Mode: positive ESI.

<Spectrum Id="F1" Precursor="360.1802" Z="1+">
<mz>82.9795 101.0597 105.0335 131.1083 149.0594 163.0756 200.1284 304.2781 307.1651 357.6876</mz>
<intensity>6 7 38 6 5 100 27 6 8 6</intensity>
<ann>"" "C5H9O2+" "C7H5O+" "" "C9H9O2+" "C10H11O2+ loss of C10H15NO3" "C10H18NO3+ loss of C10H8O2" "" "" ""</ann>
</Spectrum>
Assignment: The ion is C20H26NO5+. Confidence 0.97. It comes off at 87 s.
Possible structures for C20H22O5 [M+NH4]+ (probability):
- Di(propylene glycol) dibenzoate, CC(COCC(C)OC(=O)c1ccccc1)OC(=O)c1ccccc1 0.16
- something else 0.84

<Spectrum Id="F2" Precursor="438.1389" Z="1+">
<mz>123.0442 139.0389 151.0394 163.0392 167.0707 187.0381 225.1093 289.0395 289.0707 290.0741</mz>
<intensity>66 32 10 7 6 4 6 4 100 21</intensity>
<ann>"C7H7O2+" "C7H7O3+" "C8H7O3+" "C9H7O3+" "C9H11O3+" "C11H7O3+" "" "" "C15H13O6+ loss of C5H11NO4" ""</ann>
</Spectrum>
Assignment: C20H24NO10+; most likely C20H20O10 as [M+NH4]+. No structure assigned. Confidence 0.96. It comes off at 88 s.

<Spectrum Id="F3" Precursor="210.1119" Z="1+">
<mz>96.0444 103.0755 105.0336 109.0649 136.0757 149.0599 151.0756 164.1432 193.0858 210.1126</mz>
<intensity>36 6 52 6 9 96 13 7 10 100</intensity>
<ann>"C5H6NO+ loss of C6H10O2" "C5H11O2+ loss of C6H5NO" "C7H5O+ loss of C4H11NO2" "C7H9O+ loss of C4H7NO2" "C8H10NO+ loss of C3H6O2" "C9H9O2+ loss of C2H7NO" "C9H11O2+ loss of C2H5NO" "" "C11H13O3+ loss of NH3" "C11H16NO3+ (precursor)"</ann>
</Spectrum>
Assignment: C11H16NO3+; most likely C11H15NO3 as [M+H]+. No structure assigned. Confidence 0.84. It comes off at 88 s.

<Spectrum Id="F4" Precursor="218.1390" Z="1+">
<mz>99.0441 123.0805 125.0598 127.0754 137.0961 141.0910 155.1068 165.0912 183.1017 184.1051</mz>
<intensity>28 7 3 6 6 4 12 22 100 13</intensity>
<ann>"C5H7O2+ loss of C5H13NO2" "C8H11O+ loss of C2H9NO3" "" "C7H11O2+ loss of C3H9NO2" "C9H13O+ loss of CH7NO3" "C8H13O2+ loss of C2H7NO2" "C9H15O2+ loss of CH5NO2" "C10H13O2+ loss of 2 H2O + NH3" "C10H15O3+ loss of H2O + NH3" ""</ann>
</Spectrum>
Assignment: C10H20NO4+; most likely C10H16O4 as [M+NH4]+. No structure assigned. Confidence 0.99. It comes off at 88 s.
Possible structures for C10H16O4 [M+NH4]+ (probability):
- 6,9-dioxo-decanoic acid, CC(=O)CCC(=O)CCCCC(=O)O 0.18
- something else 0.82

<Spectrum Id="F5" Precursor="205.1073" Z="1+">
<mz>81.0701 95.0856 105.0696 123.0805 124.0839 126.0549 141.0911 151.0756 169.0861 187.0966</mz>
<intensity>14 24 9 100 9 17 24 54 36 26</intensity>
<ann>"C6H9+ loss of C3H8O5" "C7H11+ loss of C2H6O5" "C8H9+ loss of CH8O5" "C8H11O+ loss of CH6O4" "" "" "C8H13O2+ loss of CH2O2 + H2O" "C9H11O2+ loss of 3 H2O" "C9H13O3+ loss of 2 H2O" "C9H15O4+ loss of H2O"</ann>
</Spectrum>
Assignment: C9H17O5+; most likely C9H16O5 as [M+H]+. No structure assigned. Confidence 0.94. It comes off at 89 s.

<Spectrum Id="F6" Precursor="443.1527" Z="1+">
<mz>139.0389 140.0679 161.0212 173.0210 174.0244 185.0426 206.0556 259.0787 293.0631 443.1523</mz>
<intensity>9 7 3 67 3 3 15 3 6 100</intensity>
<ann>"C7H7O3+" "" "C7H6NaO3+" "C8H6NaO3+" "" "" "C9H11NaO4+•" "C9H16NaO7+ loss of C9H12O4" "C12H14NaO7+ loss of C6H14O4" "C18H28NaO11+ (precursor)"</ann>
</Spectrum>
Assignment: C18H28NaO11+; most likely C18H28O11 as [M+Na]+. No structure assigned. Confidence 0.93. It comes off at 90 s.

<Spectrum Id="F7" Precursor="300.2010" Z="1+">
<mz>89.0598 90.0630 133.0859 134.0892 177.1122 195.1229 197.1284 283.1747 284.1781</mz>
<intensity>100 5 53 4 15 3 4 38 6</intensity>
<ann>"C4H9O2+ from *CCOCCO" "" "C6H13O3+ from *CCOCCOCCO" "" "" "" "" "C12H27O7+ loss of NH3" ""</ann>
</Spectrum>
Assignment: [M+NH4]+ of C12H26O7: Hexaethylene glycol, OCCOCCOCCOCCOCCOCCO. Class: Organooxygen compounds. Confidence 0.94. It comes off at 91 s.
Possible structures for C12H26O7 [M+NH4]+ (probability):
- Hexaethylene glycol, OCCOCCOCCOCCOCCOCCO 0.94
- something else 0.06

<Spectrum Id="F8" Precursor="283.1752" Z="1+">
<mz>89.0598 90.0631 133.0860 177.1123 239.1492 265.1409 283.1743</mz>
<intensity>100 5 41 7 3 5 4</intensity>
<ann>"C4H9O2+ from *CCOCCO" "" "C6H13O3+ from *CCOCCOCCO" "C8H17O4+ from *CCOCCOCCOCCO" "C10H23O6+ loss of C2H4O" "" "C12H27O7+ (precursor)"</ann>
</Spectrum>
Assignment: Putatively Hexaethylene glycol (C12H26O7, [M+H]+): OCCOCCOCCOCCOCCOCCO. (Organic oxygen compounds / Organooxygen compounds) Possibly an in-source product of F7. It comes off at 91 s.

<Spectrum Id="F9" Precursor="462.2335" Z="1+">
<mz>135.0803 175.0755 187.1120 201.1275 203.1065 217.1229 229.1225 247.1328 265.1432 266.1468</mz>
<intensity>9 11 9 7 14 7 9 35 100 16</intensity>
<ann>"C9H11O+" "C11H11O2+" "C13H15O+" "C14H17O+" "C13H15O2+" "C14H17O2+" "C15H17O2+" "C15H19O3+" "C15H21O4+ loss of C6H15NO6" ""</ann>
</Spectrum>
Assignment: C21H36NO10+; most likely C21H32O10 as [M+NH4]+. No structure assigned. Confidence 0.99. It comes off at 91 s.
Possible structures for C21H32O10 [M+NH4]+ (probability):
- dihydrophaseic acid 4-O-glucoside, CC(C=CC1(O)C2(C)COC1(C)CC(OC1OC(CO)C(O)C(O)C1O)C2)=CC(=O)O 0.28
- CC1C2(OC3OC(CO)C(O)C(O)C3O)CC34CC(=O)OC3(CC(O)C4C)C1(C)CO2 0.05
- something else 0.67

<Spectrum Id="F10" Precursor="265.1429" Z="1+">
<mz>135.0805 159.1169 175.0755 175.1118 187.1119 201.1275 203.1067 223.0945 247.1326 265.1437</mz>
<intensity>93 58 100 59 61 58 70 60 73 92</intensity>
<ann>"C9H11O+ loss of C6H10O3" "C12H15+ loss of C3H6O4" "C11H11O2+ loss of C4H10O2" "C12H15O+ loss of C3H6O3" "C13H15O+ loss of C2H6O3" "C14H17O+ loss of CH2O2 + H2O" "C13H15O2+ loss of C2H6O2" "" "C15H19O3+ loss of H2O" "C15H21O4+ (precursor)"</ann>
</Spectrum>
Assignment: The ion is C15H21O4+. Confidence 1.00. It comes off at 92 s.

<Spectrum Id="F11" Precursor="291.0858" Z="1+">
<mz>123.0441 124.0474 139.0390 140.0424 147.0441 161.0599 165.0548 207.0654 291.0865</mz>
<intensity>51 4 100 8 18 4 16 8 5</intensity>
<ann>"C7H7O2+ loss of C8H8O4" "" "C7H7O3+ loss of C8H8O3" "" "C9H7O2+ loss of C6H8O4" "C10H9O2+ loss of C5H6O4" "C9H9O3+ loss of C6H6O3" "C11H11O4+ loss of C4H4O2" "C15H15O6+ (precursor)"</ann>
</Spectrum>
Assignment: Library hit: epicatechin; C15H14O6; [M+H]+; Oc1cc(O)c2c(c1)OC(c1ccc(O)c(O)c1)C(O)C2. Alternative with the same formula: 3`,4,4`,5,7-Pentahydroxyflavan (Oc1cc(O)c2c(c1)OC(c1ccc(O)c(O)c1)CC2O). (Phenylpropanoids and polyketides > Flavonoids). It comes off at 93 s.

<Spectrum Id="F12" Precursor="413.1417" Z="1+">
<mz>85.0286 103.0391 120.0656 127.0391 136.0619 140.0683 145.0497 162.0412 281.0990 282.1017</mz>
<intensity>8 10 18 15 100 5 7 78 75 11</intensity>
<ann>"C4H5O2+" "" "C4H10NO3+" "" "C5H6N5+" "" "" "C6H4N5O+" "C10H13N6O4+ loss of C5H8O4" ""</ann>
</Spectrum>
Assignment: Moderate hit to N6-Threonylcarbamoyladenosine, CC(O)C(NC(=O)Nc1ncnc2c1ncn2C1OC(CO)C(O)C1O)C(=O)O; C15H20N6O8 as [M+H]+. The formula is firmer than the structure. It comes off at 95 s.

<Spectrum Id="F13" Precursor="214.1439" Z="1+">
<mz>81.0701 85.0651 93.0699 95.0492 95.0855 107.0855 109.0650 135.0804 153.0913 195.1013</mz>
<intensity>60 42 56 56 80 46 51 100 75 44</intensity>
<ann>"C6H9+ loss of C5H11NO3" "C5H9O+ loss of C6H11NO2" "C7H9+ loss of C4H11NO3" "C6H7O+ loss of C5H13NO2" "C7H11+ loss of C4H9NO3" "C8H11+ loss of C3H9NO3" "C7H9O+ loss of C4H11NO2" "C9H11O+ loss of C2H9NO2" "C9H13O2+ loss of C2H7NO" ""</ann>
</Spectrum>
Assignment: C11H20NO3+; most likely C11H16O3 as [M+NH4]+. No structure assigned. Confidence 0.95. It comes off at 95 s.

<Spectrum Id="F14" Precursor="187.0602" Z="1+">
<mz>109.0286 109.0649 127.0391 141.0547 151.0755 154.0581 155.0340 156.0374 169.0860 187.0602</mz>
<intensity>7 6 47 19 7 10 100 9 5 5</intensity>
<ann>"C6H5O2+ loss of C2H6O3" "C7H9O+ loss of CH2O4" "C6H7O3+ loss of C2H4O2" "C7H9O3+ loss of CH2O2" "" "" "C7H7O4+ loss of CH4O" "" "" "C8H11O5+ (precursor)"</ann>
</Spectrum>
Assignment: C8H11O5+; most likely C8H10O5 as [M+H]+. No structure assigned. Confidence 0.96. It comes off at 96 s.
Possible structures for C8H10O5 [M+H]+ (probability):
- 5,6-dimethoxybenzene-1,2,4-triol, COc1c(O)cc(O)c(O)c1OC 0.08
- 3,6-dimethoxybenzene-1,2,4-triol, COc1cc(O)c(OC)c(O)c1O (in silico) 0.07
- 2,4-dimethoxybenzene-1,3,5-triol, COc1c(O)cc(O)c(OC)c1O 0.04
- 4R-Talactone B, COC(=O)CC1=C(O)C(=O)OC1C 0.04
- something else 0.77

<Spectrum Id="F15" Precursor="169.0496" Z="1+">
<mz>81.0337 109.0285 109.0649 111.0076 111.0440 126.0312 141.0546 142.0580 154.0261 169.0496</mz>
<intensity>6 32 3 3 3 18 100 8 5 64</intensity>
<ann>"C5H5O+ loss of C3H4O3" "C6H5O2+ loss of C2H4O2" "" "" "" "C6H6O3+•" "C7H9O3+ loss of CO" "" "" "C8H9O4+ (precursor)"</ann>
</Spectrum>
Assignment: C8H9O4+; most likely C8H8O4 as [M+H]+. No structure assigned. Confidence 0.84. It comes off at 99 s.
Possible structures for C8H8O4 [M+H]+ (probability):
- 2,6-Dimethoxyquinone, COC1=CC(=O)C=C(OC)C1=O 0.30
- 2,5-Dimethoxy-1,4-benzoquinone, COC1=CC(=O)C(OC)=CC1=O 0.17
- 4,5-dimethoxycyclohexa-3,5-diene-1,2-dione, COC1=CC(=O)C(=O)C=C1OC 0.09
- 3,5-dimethoxycyclohexa-3,5-diene-1,2-dione, COC1=CC(=O)C(=O)C(OC)=C1 0.05
- something else 0.39

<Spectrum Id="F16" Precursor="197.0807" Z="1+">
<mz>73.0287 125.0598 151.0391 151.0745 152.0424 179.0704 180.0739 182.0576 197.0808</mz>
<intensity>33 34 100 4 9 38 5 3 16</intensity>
<ann>"C3H5O2+ loss of C7H8O2" "C7H9O2+ loss of C3H4O2" "C8H7O3+ loss of C2H6O" "" "" "C10H11O3+ loss of H2O" "" "" "C10H13O4+ (precursor)"</ann>
</Spectrum>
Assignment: The ion is C10H13O4+. Class: Organooxygen compounds. Confidence 1.00. It comes off at 102 s.

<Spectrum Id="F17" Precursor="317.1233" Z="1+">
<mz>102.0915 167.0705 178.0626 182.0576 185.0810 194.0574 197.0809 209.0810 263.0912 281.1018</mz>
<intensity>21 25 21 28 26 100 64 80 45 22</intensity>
<ann>"" "C9H11O3+ loss of C5H10O5" "C10H10O3+•" "C9H10O4+•" "C9H13O4+ loss of C5H8O4" "C10H10O4+•" "C10H13O4+ loss of C4H8O4" "C11H13O4+ loss of C3H8O4" "C14H15O5+ loss of 3 H2O" "C14H17O6+ loss of 2 H2O"</ann>
</Spectrum>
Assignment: C14H21O8+; most likely C14H20O8 as [M+H]+. No structure assigned. Confidence 0.95. It comes off at 103 s.

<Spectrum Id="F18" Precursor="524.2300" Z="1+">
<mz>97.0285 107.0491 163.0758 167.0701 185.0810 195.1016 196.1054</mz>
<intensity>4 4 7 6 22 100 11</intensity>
<ann>"C5H5O2+" "C7H7O+" "C10H11O2+" "C9H11O3+" "C9H13O4+" "C11H15O3+" ""</ann>
</Spectrum>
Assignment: C22H38NO13+; most likely C22H34O13 as [M+NH4]+. No structure assigned. Confidence 0.99. It comes off at 103 s.

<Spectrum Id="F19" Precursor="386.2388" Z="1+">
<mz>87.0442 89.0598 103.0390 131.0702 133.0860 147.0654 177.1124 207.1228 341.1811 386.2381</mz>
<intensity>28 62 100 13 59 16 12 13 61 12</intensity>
<ann>"C4H7O2+" "C4H9O2+" "C4H7O3+" "C6H11O3+" "C6H13O3+" "C6H11O4+" "C8H17O4+" "C9H19O5+ loss of C7H17NO4" "C14H29O9+ loss of C2H7N" "C16H36NO9+ (precursor)"</ann>
</Spectrum>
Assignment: C16H36NO9+; most likely C16H32O9 as [M+NH4]+. No structure assigned. Confidence 0.97. It comes off at 104 s.
Possible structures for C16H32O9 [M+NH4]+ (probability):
- CCOC(=O)COCCOCCOCCOCCOCCOCCO 0.14
- something else 0.86

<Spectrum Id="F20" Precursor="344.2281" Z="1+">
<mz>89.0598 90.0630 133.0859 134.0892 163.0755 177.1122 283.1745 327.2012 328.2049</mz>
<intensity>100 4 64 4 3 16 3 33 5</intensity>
<ann>"C4H9O2+ from *CCOCCO" "" "C6H13O3+ from *CCOCCOCCO" "" "" "C8H17O4+ from *CCOCCOCCOCCO" "" "C14H31O8+ loss of NH3" ""</ann>
</Spectrum>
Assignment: [M+NH4]+ of C14H30O8: heptaethylene glycol, OCCOCCOCCOCCOCCOCCOCCO. Class: Organooxygen compounds. Confidence 0.96. It comes off at 104 s.
Possible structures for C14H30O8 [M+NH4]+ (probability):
- heptaethylene glycol, OCCOCCOCCOCCOCCOCCOCCO 0.96
- something else 0.04

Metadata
Organism or sample type: Homo sapiens
MS platform: Q Exactive
Study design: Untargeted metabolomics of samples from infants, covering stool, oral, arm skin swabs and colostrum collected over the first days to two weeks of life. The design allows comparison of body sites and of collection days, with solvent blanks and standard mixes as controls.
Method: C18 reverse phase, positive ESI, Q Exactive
Time: day 5
Material: feces
Extract: ethanol-water (9:1)
